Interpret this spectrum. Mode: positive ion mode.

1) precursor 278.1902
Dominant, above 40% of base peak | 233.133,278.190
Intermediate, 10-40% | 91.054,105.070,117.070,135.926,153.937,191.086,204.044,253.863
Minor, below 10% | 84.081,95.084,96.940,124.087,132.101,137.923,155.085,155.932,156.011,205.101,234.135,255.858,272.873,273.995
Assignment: Composition C20H24N+; not identified further. Likely class: Dibenzocycloheptenes. (p = 1.00). tR 7.2 min.
Peak formulas, by exact mass: 84.081 = C5H10N+; 91.054 = C7H7+; 105.070 = C8H9+; 117.070 = C9H9+; 155.085 = C12H11+; 191.086 = C15H11+; 205.101 = C16H13+; 233.133 = C18H17+; 278.190 = precursor

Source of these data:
Instrument: Q Exactive
Preparation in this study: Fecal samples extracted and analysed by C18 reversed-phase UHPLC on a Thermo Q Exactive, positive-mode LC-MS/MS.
Material: standard mix
Run type: standard
Dataset: ONR MouseStudy
MassIVE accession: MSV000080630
